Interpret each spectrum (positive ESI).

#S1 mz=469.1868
++++, over 60%: 235.0976 [C13H15O4+]. +++, 25 to 60%: 191.0713 [C11H11O3+]. ++, 5 to 25%: 192.0735 / 225.1119 [C12H17O4+] / 236.1011. +, up to 5%: 311.0562 [C17H11O6+].
Composition C26H29O8+; not identified further. (p = 0.98). It comes off at 182 s.

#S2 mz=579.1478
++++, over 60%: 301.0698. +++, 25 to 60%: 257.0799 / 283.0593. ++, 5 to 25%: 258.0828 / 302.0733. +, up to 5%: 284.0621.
Composition C28H28NaO12+; not identified further. (p = 0.97). It comes off at 185 s.

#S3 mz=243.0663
++++, over 60%: 187.0769 [C12H11O2+ (C2O2 lost)] / 243.0668 [C14H11O4+ precursor]. +++, 25 to 60%: 144.0576 / 155.0513 [C11H7O+ (C3H4O3 lost)] / 169.0653 [C12H9O+ (C2H2O3 lost)] / 172.0531 / 183.0451 [C12H7O2+ (C2H4O2 lost)] / 200.0479 / 215.0719 [C13H11O3+ (CO lost)]. ++, 5 to 25%: 115.0549 [C9H7+] / 116.0617 / 126.0477 / 127.0548 [C10H7+] / 128.0628 / 129.0711 [C10H9+] / 139.0551 [C11H7+] / 141.0716 [C11H9+] / 145.0623 / 154.0424 / 156.0566 / 157.0645 [C11H9O+ (C3H2O3 lost)] / 159.0810 [C11H11O+ (C3O3 lost)] / 171.0455 [C11H7O2+ (C3H4O2 lost)] / 182.0369 / 184.0520 / 185.0611 [C12H9O2+ (C2H2O2 lost)] / 188.0792 / 197.0605 [C13H9O2+ (CH2O2 lost)].
Composition C14H11O4+; not identified further. (p = 1.00). It comes off at 186 s.

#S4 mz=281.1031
++++, over 60%: 217.0873 [C13H13O3+ (CH2O2 + H2O lost)] / 245.0820 [C14H13O4+ (2 H2O lost)]. +++, 25 to 60%: 163.0764 [C10H11O2+] / 174.0689 / 175.0761 [C11H11O2+] / 177.0547 [C10H9O3+] / 189.0919 [C12H13O2+ (C2H4O4 lost)] / 191.0710 [C11H11O3+ (C3H6O3 lost)] / 201.0928 [C13H13O2+ (CH4O4 lost)] / 203.0717 [C12H11O3+ (C2H6O3 lost)] / 205.0862 [C12H13O3+ (C2H4O3 lost)] / 219.0666 [C12H11O4+ (C2H6O2 lost)] / 263.0927 [C14H15O5+ (H2O lost)]. ++, 5 to 25%: 158.0733 / 161.0615 [C10H9O2+] / 161.0955 [C11H13O+] / 171.0824 [C12H11O+] / 177.0916 [C11H13O2+] / 193.0513 [C10H9O4+ (C4H8O2 lost)] / 193.0871 [C11H13O3+ (C3H4O3 lost)] / 199.0758 [C13H11O2+ (CH6O4 lost)] / 202.0648 / 204.0773 / 218.0908 / 219.1040 [C13H15O3+ (CH2O3 lost)] / 227.0715 [C14H11O3+ (3 H2O lost)] / 243.0675 / 246.0854.
Ion C14H17O6+, likely [M+H]+ of C14H16O6; structure open. (p = 0.98). It comes off at 190 s.

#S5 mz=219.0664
++++, over 60%: 148.0529 / 191.0716 [C11H11O3+ (CO lost)]. +++, 25 to 60%: 133.0294 [C8H5O2+ (C4H6O2 lost)]. ++, 5 to 25%: 118.0427 / 119.0501 [C8H7O+] / 131.0502 [C9H7O+ (C3H4O3 lost)] / 147.0461 [C9H7O2+ (C3H4O2 lost)] / 149.0560 / 161.0612 [C10H9O2+ (C2H2O2 lost)] / 163.0766 [C10H11O2+ (C2O2 lost)] / 176.0484 / 192.0745.
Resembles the [M+H-H2O]+ spectrum of 3,4-Dimethoxycinnamic acid (COc1ccc(C=CC(=O)O)cc1OC, m/z 191.0703); the precursor differs by +CO. (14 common, 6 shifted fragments) That gives C12H11O4+. The scaffold is a hypothesis. May be an in-source fragment of S4. It comes off at 193 s.

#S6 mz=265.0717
++++, over 60%: 175.0764 [C11H11O2+ (C2H2O4 lost)] / 191.0718 [C11H11O3+ (C2H2O3 lost)]. +++, 25 to 60%: 151.0402 [C8H7O3+] / 161.0601 [C10H9O2+] / 163.0766 [C10H11O2+] / 189.0568 [C11H9O3+ (C2H4O3 lost)] / 201.0558 [C12H9O3+ (CH2O2 + H2O lost)] / 219.0665 [C12H11O4+ (CH2O2 lost)]. ++, 5 to 25%: 105.0699 [C8H9+] / 115.0545 [C9H7+] / 131.0486 [C9H7O+] / 132.0578 / 133.0667 [C9H9O+] / 135.0810 [C9H11O+] / 145.0661 [C10H9O+] / 147.0816 [C10H11O+] / 160.0526 / 176.0465 / 176.0817 / 177.0561 [C10H9O3+ (C3H4O3 lost)] / 190.0590 / 192.0757 / 203.0718 [C12H11O3+ (CH2O3 lost)] / 217.0483 / 220.0698 / 221.0457 [C11H9O5+ (C2H4O lost)] / 221.0836 [C12H13O4+ (CO2 lost)] / 263.0551.
C13H13O6+ fits the precursor and fragments; [M+H]+ of C13H12O6. Structure not assigned. It comes off at 195 s.

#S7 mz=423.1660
++++, over 60%: 211.1129 [C15H15O+]. +++, 25 to 60%: 155.0871 [C12H11+] / 169.1025 [C13H13+] / 183.0808 [C13H11O+] / 197.0966 [C14H13O+] / 197.1346 [C15H17+] / 209.0960 [C15H13O+] / 213.1294 [C15H17O+] / 225.1299 [C16H17O+] / 239.1106 [C16H15O2+] / 253.1280 [C10H21O7+] / 255.1389 [C17H19O2+] / 257.1194 [C16H17O3+]. ++, 5 to 25%: 157.1028 [C12H13+] / 159.0800 [C11H11O+] / 171.1179 [C13H15+] / 173.0975 [C12H13O+] / 181.1024 [C14H13+] / 199.1128 [C14H15O+] / 201.0940 [C13H13O2+] / 225.0963 [C8H17O7+] / 227.1435 [C16H19O+] / 229.1242 [C15H17O2+] / 237.1269 [C17H17O+] / 241.1235 [C16H17O2+] / 281.1193 [C18H17O3+] / 283.1346 [C18H19O3+] / 299.1297 [C18H19O4+].
Ion C21H27O9+, likely [M+H]+ of C21H26O9; structure open. (p = 0.95). It comes off at 197 s.

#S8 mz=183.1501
++++, over 60%: 72.0820 [C4H10N+]. +++, 25 to 60%: 123.0822 [C8H11O+ (C2H8N2 lost)]. ++, 5 to 25%: 105.0714 [C8H9+ (C2H10N2O lost)] / 108.0591 / 122.0735 / 140.0496 / 141.0908 / 154.0655. +, up to 5%: 91.0528 / 93.0706 [C7H9+ (C3H10N2O lost)] / 137.0966 [C9H13O+ (CH6N2 lost)] / 181.0649.
Composition C10H19N2O+; not identified further. (p = 0.97). It comes off at 201 s.

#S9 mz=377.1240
++++, over 60%: 199.0606 [C9H11O5+] / 235.0616 [C12H11O5+]. +++, 25 to 60%: 181.0508 [C9H9O4+] / 267.0648 [C16H11O4+]. ++, 5 to 25%: 68.9992 [C3HO2+] / 111.0444 [C6H7O2+] / 129.0547 [C6H9O3+] / 165.0558 [C9H9O3+] / 177.0892 / 182.0533 / 200.0650 / 217.0475 / 233.0437 [C12H9O5+] / 236.0644 / 241.0877 [C15H13O3+] / 247.0593 [C13H11O5+] / 251.0576 [C12H11O6+] / 255.1365 / 268.0702 / 273.0775 [C15H13O5+] / 285.0788 [C16H13O5+ (C3H8O3 lost)] / 293.0785 / 299.0908 [C17H15O5+ (C2H6O3 lost)] / 317.1065 [C17H17O6+ (C2H4O2 lost)] / 319.0576 / 321.1141 / 339.1239 / 345.0984 [C18H17O7+ (CH4O lost)].
Ion C19H21O8+, likely [M+H]+ of C19H20O8; structure open. (p = 0.93). It comes off at 202 s.

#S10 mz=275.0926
++++, over 60%: 197.0595 [C13H9O2+ (C2H6O3 lost)] / 201.0913 [C13H13O2+ (C2H2O3 lost)] / 211.0763 [C14H11O2+ (CH2O2 + H2O lost)] / 229.0865 [C14H13O3+ (CH2O2 lost)] / 239.0708 [C15H11O3+ (2 H2O lost)] / 257.0825 [C15H13O4+ (H2O lost)]. +++, 25 to 60%: 169.0664 [C12H9O+] / 187.0770 [C12H11O2+ (C3H4O3 lost)] / 196.0532 / 198.0676 / 214.0643. ++, 5 to 25%: 141.0694 [C11H9+] / 152.0639 / 153.0705 [C12H9+] / 158.0730 / 168.0594 / 173.0962 [C12H13O+] / 180.0585 / 181.0663 [C13H9O+ (C2H6O4 lost)] / 183.0815 [C13H11O+ (C2H4O4 lost)] / 186.0687 / 195.0814 [C14H11O+ (CH4O4 lost)] / 199.0736 / 212.0817 / 213.0567 [C13H9O3+ (C2H6O2 lost)] / 215.0710 [C13H11O3+ (C2H4O2 lost)] / 231.1026 [C14H15O3+ (CO2 lost)] / 240.0760.
Composition C15H15O5+; not identified further. (p = 0.98). It comes off at 202 s.

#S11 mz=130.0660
++++, over 60%: 130.0664 [C9H8N+ precursor]. +++, 25 to 60%: 103.0552 [C8H7+ (HCN lost)]. ++, 5 to 25%: 77.0398 [C6H5+ (C3H3N lost)] / 95.0509 / 104.0582 / 105.0456 / 128.0502. +, up to 5%: 78.0421 / 102.0496 / 106.0498.
C9H7N, seen as [M+H]+. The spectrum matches Quinoline, c1ccc2ncccc2c1 (MSI level 2). The spectrum does not separate it from Isoquinoline (c1ccc2cnccc2c1). It comes off at 204 s.

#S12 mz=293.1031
++++, over 60%: 229.0877 [C14H13O3+ (CH2O2 + H2O lost)] / 257.0824 [C15H13O4+ (2 H2O lost)]. +++, 25 to 60%: 201.0923 [C13H13O2+ (C2H4O4 lost)]. ++, 5 to 25%: 169.0654 [C12H9O+] / 173.0990 [C12H13O+] / 179.0335 [C9H7O4+] / 186.0680 / 188.0829 / 189.0930 [C12H13O2+] / 191.1063 [C12H15O2+] / 196.0541 / 197.0596 [C13H9O2+ (C2H8O4 lost)] / 198.0664 / 202.0959 / 203.1087 [C13H15O2+ (C2H2O4 lost)] / 204.0764 / 211.0762 [C14H11O2+ (CH6O4 lost)] / 214.0631 / 219.1028 [C13H15O3+ (C2H2O3 lost)] / 224.0468 / 225.0576 [C14H9O3+ (CH8O3 lost)] / 230.0917 / 231.1020 [C14H15O3+ (CH2O3 lost)] / 239.0706 [C15H11O3+ (3 H2O lost)] / 242.0584 / 258.0841 / 275.0928 [C15H15O5+ (H2O lost)]. +, up to 5%: 205.0864 [C12H13O3+ (C3H4O3 lost)].
Ion C15H17O6+, likely [M+H]+ of C15H16O6; structure open. (p = 1.00). It comes off at 204 s.
Chance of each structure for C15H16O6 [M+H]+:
- Altenuene, COc1cc(O)c2c(c1)C1=CC(O)C(O)CC1(C)OC2=O (0.12)
- something else (0.88)

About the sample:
Listed for the study as a whole: Acremonium antarcticum, Acremonium blochii, Acremonium furcatum, Acremonium persicinum
Acquired on: impact HD
Preparation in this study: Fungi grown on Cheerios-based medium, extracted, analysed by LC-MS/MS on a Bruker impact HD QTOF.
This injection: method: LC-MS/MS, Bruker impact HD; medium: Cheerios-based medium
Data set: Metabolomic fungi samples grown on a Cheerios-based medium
Keywords: Metabolomic, fungi, Microbes, Cheerios
Accession: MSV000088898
